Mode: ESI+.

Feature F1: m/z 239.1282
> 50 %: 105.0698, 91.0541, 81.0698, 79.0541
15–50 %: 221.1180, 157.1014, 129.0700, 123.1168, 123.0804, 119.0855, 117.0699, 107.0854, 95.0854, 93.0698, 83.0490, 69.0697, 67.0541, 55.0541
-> Peaks explained: 105.0698 C8H9+, 91.0541 C7H7+, 83.0490 C5H7O+, 81.0698 C6H9+, 79.0541 C6H7+, 67.0541 C5H7+. Likely formula C13H18O4 ([M+H]+, ion C13H19O4+). Observed at 5.4 min.

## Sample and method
Species: Streptomyces coelicolor
Acquired on: Orbitrap ID-X
Extract: butanol
Method: Orbitrap ID-X LC-MS/MS
Project: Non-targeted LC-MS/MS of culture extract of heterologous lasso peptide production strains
